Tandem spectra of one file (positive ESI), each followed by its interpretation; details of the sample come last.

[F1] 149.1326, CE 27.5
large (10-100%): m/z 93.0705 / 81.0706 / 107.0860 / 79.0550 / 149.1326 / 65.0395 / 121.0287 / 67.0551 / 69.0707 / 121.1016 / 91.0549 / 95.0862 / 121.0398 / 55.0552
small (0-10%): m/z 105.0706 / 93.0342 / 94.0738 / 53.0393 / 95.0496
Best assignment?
Ion formula C11H17+; adduct and structure open. Confidence 1.00.
Fragment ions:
53.0393: C4H5+ loss of C7H12
55.0552: C4H7+ loss of C7H10
65.0395: C5H5+ loss of C6H12
67.0551: C5H7+ loss of C6H10
69.0707: C5H9+ loss of C6H8
79.0550: C6H7+ loss of C5H10
81.0706: C6H9+ loss of C5H8
91.0549: C7H7+ loss of C4H10
93.0705: C7H9+ loss of C4H8
95.0862: C7H11+ loss of C4H6
105.0706: C8H9+ loss of C3H8
107.0860: C8H11+ loss of C3H6
121.1016: C9H13+ loss of C2H4
149.1326: C11H17+ precursor

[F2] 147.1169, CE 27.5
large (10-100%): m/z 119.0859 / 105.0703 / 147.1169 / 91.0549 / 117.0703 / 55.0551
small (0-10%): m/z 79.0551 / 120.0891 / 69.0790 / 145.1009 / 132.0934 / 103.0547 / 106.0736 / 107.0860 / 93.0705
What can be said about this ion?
Ion formula C11H15+; adduct and structure open. Confidence 1.00.
Fragment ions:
55.0551: C4H7+ loss of C7H8
79.0551: C6H7+ loss of C5H8
91.0549: C7H7+ loss of C4H8
93.0705: C7H9+ loss of C4H6
103.0547: C8H7+ loss of C3H8
105.0703: C8H9+ loss of C3H6
107.0860: C8H11+ loss of C3H4
117.0703: C9H9+ loss of C2H6
119.0859: C9H11+ loss of C2H4
147.1169: C11H15+ precursor

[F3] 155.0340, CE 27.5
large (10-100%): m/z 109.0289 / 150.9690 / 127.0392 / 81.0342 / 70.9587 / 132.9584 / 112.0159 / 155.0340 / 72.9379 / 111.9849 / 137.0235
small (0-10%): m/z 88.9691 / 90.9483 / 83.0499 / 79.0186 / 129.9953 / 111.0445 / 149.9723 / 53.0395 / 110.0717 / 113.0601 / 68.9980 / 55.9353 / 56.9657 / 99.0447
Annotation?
Ion formula C7H7O4+; adduct and structure open. Confidence 1.00.
Candidates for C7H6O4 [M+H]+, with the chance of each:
Terreic acid, CC1=C(O)C(=O)C2OC2C1=O (0.09)
3,4,5-Trihydroxybenzaldehyde, O=Cc1cc(O)c(O)c(O)c1 (0.07)
2,3,4-Trihydroxybenzaldehyde, O=Cc1ccc(O)c(O)c1O (0.06)
something else (0.78)
Fragment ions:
53.0395: C4H5+
68.9980: C3HO2+ loss of C4H6O2
79.0186: C5H3O+ loss of C2H4O3
81.0342: C5H5O+ loss of C2H2O3
83.0499: C5H7O+ loss of C2O3
99.0447: C5H7O2+ loss of C2O2
109.0289: C6H5O2+ loss of CH2O2
111.0445: C6H7O2+ loss of CO2
112.0159: C5H4O3+•
127.0392: C6H7O3+ loss of CO
137.0235: C7H5O3+ loss of H2O
155.0340: C7H7O4+ precursor

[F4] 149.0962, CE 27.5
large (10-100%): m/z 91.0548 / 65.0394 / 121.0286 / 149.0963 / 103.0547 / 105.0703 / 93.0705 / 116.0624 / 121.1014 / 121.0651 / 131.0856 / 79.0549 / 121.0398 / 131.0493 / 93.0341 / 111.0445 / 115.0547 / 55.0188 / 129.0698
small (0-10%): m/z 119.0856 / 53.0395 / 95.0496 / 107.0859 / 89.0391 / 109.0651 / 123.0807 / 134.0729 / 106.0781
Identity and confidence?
Ion formula C10H13O+; adduct and structure open. Confidence 1.00.
Fragment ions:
53.0395: C4H5+ loss of C6H8O
55.0188: C3H3O+ loss of C7H10
65.0394: C5H5+ loss of C5H8O
79.0549: C6H7+ loss of C4H6O
89.0391: C7H5+ loss of C3H8O
91.0548: C7H7+ loss of C3H6O
93.0341: C6H5O+ loss of C4H8
93.0705: C7H9+ loss of C3H4O
95.0496: C6H7O+ loss of C4H6
103.0547: C8H7+ loss of C2H6O
105.0703: C8H9+ loss of C2H4O
107.0859: C8H11+ loss of C2H2O
109.0651: C7H9O+ loss of C3H4
115.0547: C9H7+ loss of CH6O
116.0624: C9H8+•
119.0856: C9H11+ loss of CH2O
121.0651: C8H9O+ loss of C2H4
121.1014: C9H13+ loss of CO
123.0807: C8H11O+ loss of C2H2
131.0856: C10H11+ loss of H2O
149.0963: C10H13O+ precursor

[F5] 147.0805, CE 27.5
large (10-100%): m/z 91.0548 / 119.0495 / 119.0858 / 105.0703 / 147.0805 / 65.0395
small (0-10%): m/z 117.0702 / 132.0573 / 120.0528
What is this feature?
Ion formula C10H11O+; adduct and structure open. Likely class: Benzene and substituted derivatives. Confidence 1.00.
Candidates, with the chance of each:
2-Methyl-3-phenyl-2-propenal, CC(C=O)=Cc1ccccc1 as [M+H]+ (0.30)
5-(cyclopenten-1-yl)-4-hydroxycyclopent-2-en-1-one, O=C1C=CC(O)C1C1=CCCC1 as [M+H-H2O]+ (0.08)
2-phenylbut-3-enal, C=CC(C=O)c1ccccc1 as [M+H]+ (0.05)
something else (0.57)
Fragment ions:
65.0395: C5H5+ loss of C5H6O
91.0548: C7H7+ loss of C3H4O
105.0703: C8H9+ loss of C2H2O
117.0702: C9H9+ loss of CH2O
119.0495: C8H7O+ loss of C2H4
119.0858: C9H11+ loss of CO
147.0805: C10H11O+ precursor

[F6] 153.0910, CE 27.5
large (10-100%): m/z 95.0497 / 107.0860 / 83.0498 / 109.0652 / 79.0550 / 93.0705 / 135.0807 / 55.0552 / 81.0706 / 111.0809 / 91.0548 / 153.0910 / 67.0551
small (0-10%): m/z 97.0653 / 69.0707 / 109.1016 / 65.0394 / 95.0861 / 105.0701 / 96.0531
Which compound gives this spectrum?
Ion formula C9H13O2+; adduct and structure open. Confidence 1.00.
Fragment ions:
55.0552: C4H7+ loss of C5H6O2
65.0394: C5H5+ loss of C4H8O2
67.0551: C5H7+ loss of C4H6O2
69.0707: C5H9+ loss of C4H4O2
79.0550: C6H7+ loss of C3H6O2
81.0706: C6H9+ loss of C3H4O2
83.0498: C5H7O+ loss of C4H6O
91.0548: C7H7+ loss of C2H6O2
93.0705: C7H9+ loss of C2H4O2
95.0497: C6H7O+ loss of C3H6O
95.0861: C7H11+ loss of C2H2O2
97.0653: C6H9O+ loss of C3H4O
105.0701: C8H9+ loss of CH4O2
107.0860: C8H11+ loss of CH2O2
109.0652: C7H9O+ loss of C2H4O
109.1016: C8H13+ loss of CO2
111.0809: C7H11O+ loss of C2H2O
135.0807: C9H11O+ loss of H2O
153.0910: C9H13O2+ precursor

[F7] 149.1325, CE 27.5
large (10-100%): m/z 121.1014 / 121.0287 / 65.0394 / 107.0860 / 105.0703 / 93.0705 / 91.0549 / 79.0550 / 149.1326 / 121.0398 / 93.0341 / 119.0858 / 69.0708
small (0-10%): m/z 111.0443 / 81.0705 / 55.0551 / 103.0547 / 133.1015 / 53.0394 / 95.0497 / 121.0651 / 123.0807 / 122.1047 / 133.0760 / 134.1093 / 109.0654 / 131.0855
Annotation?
Ion formula C11H17+; adduct and structure open. Confidence 1.00.
Fragment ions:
53.0394: C4H5+ loss of C7H12
55.0551: C4H7+ loss of C7H10
65.0394: C5H5+ loss of C6H12
69.0708: C5H9+ loss of C6H8
79.0550: C6H7+ loss of C5H10
81.0705: C6H9+ loss of C5H8
91.0549: C7H7+ loss of C4H10
93.0705: C7H9+ loss of C4H8
105.0703: C8H9+ loss of C3H8
107.0860: C8H11+ loss of C3H6
119.0858: C9H11+ loss of C2H6
121.1014: C9H13+ loss of C2H4
133.1015: C10H13+ loss of CH4
149.1326: C11H17+ precursor

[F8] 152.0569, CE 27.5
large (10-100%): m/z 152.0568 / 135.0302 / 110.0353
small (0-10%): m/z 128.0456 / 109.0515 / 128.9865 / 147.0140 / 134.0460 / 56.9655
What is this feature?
[M+H]+, C5H5N5O, n1c(N)[nH]c2nc[nH]c2c1=O, guanine [level 2]. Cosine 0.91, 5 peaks.
Fragment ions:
109.0515: C4H5N4+ loss of HNCO
110.0353: C4H4N3O+ loss of CH2N2
134.0460: C5H4N5+ loss of H2O
135.0302: C5H3N4O+ loss of NH3
152.0568: C5H6N5O+ precursor

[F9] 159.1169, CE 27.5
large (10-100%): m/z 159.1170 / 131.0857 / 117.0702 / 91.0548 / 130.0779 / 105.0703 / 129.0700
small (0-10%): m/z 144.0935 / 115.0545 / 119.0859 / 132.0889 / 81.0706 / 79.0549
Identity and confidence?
Ion formula C12H15+; adduct and structure open. Confidence 1.00.
Fragment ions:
79.0549: C6H7+ loss of C6H8
81.0706: C6H9+ loss of C6H6
91.0548: C7H7+ loss of C5H8
105.0703: C8H9+ loss of C4H6
115.0545: C9H7+ loss of C3H8
117.0702: C9H9+ loss of C3H6
119.0859: C9H11+ loss of C3H4
129.0700: C10H9+ loss of C2H6
130.0779: C10H10+•
131.0857: C10H11+ loss of C2H4
144.0935: C11H12+•
159.1170: C12H15+ precursor

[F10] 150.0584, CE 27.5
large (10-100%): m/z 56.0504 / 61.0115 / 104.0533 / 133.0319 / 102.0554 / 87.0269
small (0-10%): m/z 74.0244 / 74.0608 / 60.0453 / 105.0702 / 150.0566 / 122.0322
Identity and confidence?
C5H11NO2S, seen as [M+H]+; assigned to Methionine, CSCCC(N)C(=O)O. Likely class: Carboxylic acids and derivatives. Confidence 0.92.
Candidates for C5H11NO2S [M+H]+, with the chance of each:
Methionine, CSCCC(N)C(=O)O (0.92)
something else (0.08)
Fragment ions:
56.0504: C3H6N+ loss of C2H6O2S
60.0453: C2H6NO+ loss of C3H6OS
61.0115: C2H5S+ loss of C3H7NO2
74.0244: C2H4NO2+ loss of C3H8S
74.0608: C3H8NO+ loss of C2H4OS
87.0269: C4H7S+ loss of CH5NO2
102.0554: C4H8NO2+ loss of CH4S
104.0533: C4H10NS+ loss of CH2O2
133.0319: C5H9O2S+ loss of NH3

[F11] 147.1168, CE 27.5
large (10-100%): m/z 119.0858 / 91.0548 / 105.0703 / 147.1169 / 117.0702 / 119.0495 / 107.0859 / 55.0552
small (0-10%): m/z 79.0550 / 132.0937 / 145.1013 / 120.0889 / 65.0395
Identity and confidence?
Ion formula C11H15+; adduct and structure open. Confidence 1.00.
Fragment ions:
55.0552: C4H7+ loss of C7H8
65.0395: C5H5+ loss of C6H10
79.0550: C6H7+ loss of C5H8
91.0548: C7H7+ loss of C4H8
105.0703: C8H9+ loss of C3H6
107.0859: C8H11+ loss of C3H4
117.0702: C9H9+ loss of C2H6
119.0858: C9H11+ loss of C2H4
147.1169: C11H15+ precursor

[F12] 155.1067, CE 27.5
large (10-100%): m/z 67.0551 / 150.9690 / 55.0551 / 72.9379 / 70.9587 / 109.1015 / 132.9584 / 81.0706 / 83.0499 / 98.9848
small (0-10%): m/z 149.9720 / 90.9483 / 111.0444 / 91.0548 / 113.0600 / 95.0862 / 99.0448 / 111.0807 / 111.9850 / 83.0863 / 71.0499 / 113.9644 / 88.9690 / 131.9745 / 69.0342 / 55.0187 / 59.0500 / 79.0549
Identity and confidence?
Ion formula C9H15O2+; adduct and structure open. Confidence 1.00.
Fragment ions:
55.0187: C3H3O+
55.0551: C4H7+
59.0500: C3H7O+ loss of C6H8O
67.0551: C5H7+ loss of C4H8O2
69.0342: C4H5O+ loss of C5H10O
71.0499: C4H7O+ loss of C5H8O
79.0549: C6H7+ loss of C3H8O2
81.0706: C6H9+ loss of C3H6O2
83.0499: C5H7O+ loss of C4H8O
83.0863: C6H11+ loss of C3H4O2
91.0548: C7H7+ loss of C2H8O2
95.0862: C7H11+ loss of C2H4O2
99.0448: C5H7O2+ loss of C4H8
109.1015: C8H13+ loss of CH2O2
111.0444: C6H7O2+ loss of C3H8
111.0807: C7H11O+ loss of C2H4O
113.0600: C6H9O2+ loss of C3H6

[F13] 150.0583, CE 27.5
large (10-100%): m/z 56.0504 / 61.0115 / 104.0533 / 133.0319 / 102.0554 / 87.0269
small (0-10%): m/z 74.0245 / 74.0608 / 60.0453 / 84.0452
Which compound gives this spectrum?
C5H11NO2S, seen as [M+H]+; assigned to Methionine, CSCCC(N)C(=O)O. Likely class: Carboxylic acids and derivatives. Confidence 0.92.
Candidates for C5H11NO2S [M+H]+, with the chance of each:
Methionine, CSCCC(N)C(=O)O (0.92)
something else (0.08)
Fragment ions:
56.0504: C3H6N+ loss of C2H6O2S
60.0453: C2H6NO+ loss of C3H6OS
61.0115: C2H5S+ loss of C3H7NO2
74.0245: C2H4NO2+ loss of C3H8S
74.0608: C3H8NO+ loss of C2H4OS
84.0452: C4H6NO+ loss of CH6OS
87.0269: C4H7S+ loss of CH5NO2
102.0554: C4H8NO2+ loss of CH4S
104.0533: C4H10NS+ loss of CH2O2
133.0319: C5H9O2S+ loss of NH3

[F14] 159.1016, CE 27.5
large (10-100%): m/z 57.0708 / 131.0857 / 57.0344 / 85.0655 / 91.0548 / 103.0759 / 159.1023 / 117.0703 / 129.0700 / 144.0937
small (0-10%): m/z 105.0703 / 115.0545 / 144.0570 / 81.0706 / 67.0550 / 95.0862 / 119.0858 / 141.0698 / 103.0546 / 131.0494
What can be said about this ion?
Ion formula C8H15O3+; adduct and structure open. Confidence 1.00.
Fragment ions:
57.0344: C3H5O+
57.0708: C4H9+
67.0550: C5H7+ loss of C3H8O3
81.0706: C6H9+ loss of C2H6O3
85.0655: C5H9O+ loss of C3H6O2
91.0548: C7H7+ loss of CH8O3
95.0862: C7H11+ loss of CH2O2 + H2O
103.0759: C5H11O2+ loss of C3H4O
105.0703: C8H9+ loss of 3 H2O
159.1023: C8H15O3+ precursor

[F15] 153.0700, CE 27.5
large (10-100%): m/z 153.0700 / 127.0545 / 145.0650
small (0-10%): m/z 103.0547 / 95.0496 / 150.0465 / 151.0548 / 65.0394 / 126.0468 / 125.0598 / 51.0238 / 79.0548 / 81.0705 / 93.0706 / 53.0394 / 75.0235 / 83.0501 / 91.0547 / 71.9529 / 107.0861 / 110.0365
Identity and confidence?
Ion formula C12H9+; adduct and structure open. Confidence 0.99.
Fragment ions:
51.0238: C4H3+
53.0394: C4H5+
65.0394: C5H5+ loss of C7H4
103.0547: C8H7+ loss of C4H2
126.0468: C10H6+•
127.0545: C10H7+ loss of C2H2
153.0700: C12H9+ precursor

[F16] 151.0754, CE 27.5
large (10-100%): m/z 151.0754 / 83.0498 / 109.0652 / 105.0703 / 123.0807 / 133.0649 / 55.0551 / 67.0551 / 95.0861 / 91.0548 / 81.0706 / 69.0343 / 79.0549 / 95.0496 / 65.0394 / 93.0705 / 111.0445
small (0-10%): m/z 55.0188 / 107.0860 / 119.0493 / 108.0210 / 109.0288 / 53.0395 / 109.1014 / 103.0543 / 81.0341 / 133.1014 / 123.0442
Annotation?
Ion formula C9H11O2+; adduct and structure open. Confidence 1.00.
Fragment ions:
53.0395: C4H5+ loss of C5H6O2
55.0188: C3H3O+ loss of C6H8O
55.0551: C4H7+ loss of C5H4O2
65.0394: C5H5+ loss of C4H6O2
67.0551: C5H7+ loss of C4H4O2
69.0343: C4H5O+ loss of C5H6O
79.0549: C6H7+ loss of C3H4O2
81.0341: C5H5O+ loss of C4H6O
81.0706: C6H9+ loss of C3H2O2
83.0498: C5H7O+ loss of C4H4O
91.0548: C7H7+ loss of C2H4O2
93.0705: C7H9+ loss of C2H2O2
95.0496: C6H7O+ loss of C3H4O
95.0861: C7H11+ loss of C2O2
103.0543: C8H7+ loss of CH4O2
105.0703: C8H9+ loss of CH2O2
107.0860: C8H11+ loss of CO2
108.0210: C6H4O2+•
109.0288: C6H5O2+ loss of C3H6
109.0652: C7H9O+ loss of C2H2O
111.0445: C6H7O2+ loss of C3H4
119.0493: C8H7O+ loss of CH4O
123.0442: C7H7O2+ loss of C2H4
123.0807: C8H11O+ loss of CO
133.0649: C9H9O+ loss of H2O
151.0754: C9H11O2+ precursor

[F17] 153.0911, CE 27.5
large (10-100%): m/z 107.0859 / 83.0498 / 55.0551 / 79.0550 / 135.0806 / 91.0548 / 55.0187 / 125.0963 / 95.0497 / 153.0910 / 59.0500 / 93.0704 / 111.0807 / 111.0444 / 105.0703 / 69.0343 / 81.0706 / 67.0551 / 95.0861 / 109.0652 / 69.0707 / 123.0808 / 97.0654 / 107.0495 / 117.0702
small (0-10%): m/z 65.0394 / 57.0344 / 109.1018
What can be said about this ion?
Ion formula C9H13O2+; adduct and structure open. Confidence 0.99.
Fragment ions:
55.0187: C3H3O+ loss of C6H10O
55.0551: C4H7+ loss of C5H6O2
57.0344: C3H5O+ loss of C6H8O
59.0500: C3H7O+ loss of C6H6O
65.0394: C5H5+ loss of C4H8O2
67.0551: C5H7+ loss of C4H6O2
69.0343: C4H5O+ loss of C5H8O
69.0707: C5H9+ loss of C4H4O2
79.0550: C6H7+ loss of C3H6O2
81.0706: C6H9+ loss of C3H4O2
83.0498: C5H7O+ loss of C4H6O
91.0548: C7H7+ loss of C2H6O2
93.0704: C7H9+ loss of C2H4O2
95.0497: C6H7O+ loss of C3H6O
95.0861: C7H11+ loss of C2H2O2
97.0654: C6H9O+ loss of C3H4O
105.0703: C8H9+ loss of CH4O2
107.0495: C7H7O+ loss of C2H6O
107.0859: C8H11+ loss of CH2O2
109.0652: C7H9O+ loss of C2H4O
109.1018: C8H13+ loss of CO2
111.0444: C6H7O2+ loss of C3H6
111.0807: C7H11O+ loss of C2H2O
117.0702: C9H9+ loss of 2 H2O
123.0808: C8H11O+ loss of CH2O
125.0963: C8H13O+ loss of CO
135.0806: C9H11O+ loss of H2O
153.0910: C9H13O2+ precursor

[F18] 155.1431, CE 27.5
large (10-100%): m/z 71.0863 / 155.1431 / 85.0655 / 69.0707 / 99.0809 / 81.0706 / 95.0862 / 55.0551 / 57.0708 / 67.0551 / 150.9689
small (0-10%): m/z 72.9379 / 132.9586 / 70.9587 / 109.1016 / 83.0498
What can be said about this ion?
Ion formula C10H19O+; adduct and structure open. Confidence 1.00.
Fragment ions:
55.0551: C4H7+
57.0708: C4H9+ loss of C6H10O
67.0551: C5H7+ loss of C5H12O
69.0707: C5H9+ loss of C5H10O
71.0863: C5H11+ loss of C5H8O
81.0706: C6H9+ loss of C4H10O
83.0498: C5H7O+ loss of C5H12
85.0655: C5H9O+ loss of C5H10
95.0862: C7H11+ loss of C3H8O
99.0809: C6H11O+ loss of C4H8
109.1016: C8H13+ loss of C2H6O
155.1431: C10H19O+ precursor

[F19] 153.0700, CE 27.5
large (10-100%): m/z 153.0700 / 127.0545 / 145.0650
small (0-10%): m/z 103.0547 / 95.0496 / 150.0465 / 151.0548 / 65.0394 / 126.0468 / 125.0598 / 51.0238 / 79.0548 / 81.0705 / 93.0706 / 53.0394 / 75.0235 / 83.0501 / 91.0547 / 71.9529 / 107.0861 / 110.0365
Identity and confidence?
Ion formula C12H9+; adduct and structure open. Confidence 0.99.
Fragment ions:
51.0238: C4H3+
53.0394: C4H5+
65.0394: C5H5+ loss of C7H4
103.0547: C8H7+ loss of C4H2
126.0468: C10H6+•
127.0545: C10H7+ loss of C2H2
153.0700: C12H9+ precursor

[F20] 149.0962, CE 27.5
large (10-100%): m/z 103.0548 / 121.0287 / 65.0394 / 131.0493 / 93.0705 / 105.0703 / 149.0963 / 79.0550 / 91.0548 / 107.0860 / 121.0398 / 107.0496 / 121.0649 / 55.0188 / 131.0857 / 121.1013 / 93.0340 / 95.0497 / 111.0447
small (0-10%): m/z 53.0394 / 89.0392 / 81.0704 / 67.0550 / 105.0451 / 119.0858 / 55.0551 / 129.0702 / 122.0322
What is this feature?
Ion formula C10H13O+; adduct and structure open. Confidence 1.00.
Fragment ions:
53.0394: C4H5+ loss of C6H8O
55.0188: C3H3O+ loss of C7H10
55.0551: C4H7+ loss of C6H6O
65.0394: C5H5+ loss of C5H8O
67.0550: C5H7+ loss of C5H6O
79.0550: C6H7+ loss of C4H6O
81.0704: C6H9+ loss of C4H4O
89.0392: C7H5+ loss of C3H8O
91.0548: C7H7+ loss of C3H6O
93.0340: C6H5O+ loss of C4H8
93.0705: C7H9+ loss of C3H4O
95.0497: C6H7O+ loss of C4H6
103.0548: C8H7+ loss of C2H6O
105.0703: C8H9+ loss of C2H4O
107.0496: C7H7O+ loss of C3H6
107.0860: C8H11+ loss of C2H2O
119.0858: C9H11+ loss of CH2O
121.0649: C8H9O+ loss of C2H4
121.1013: C9H13+ loss of CO
131.0857: C10H11+ loss of H2O
149.0963: C10H13O+ precursor

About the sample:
Source given for the study: Platycodon grandiflorus
Instrument: Q Exactive
Data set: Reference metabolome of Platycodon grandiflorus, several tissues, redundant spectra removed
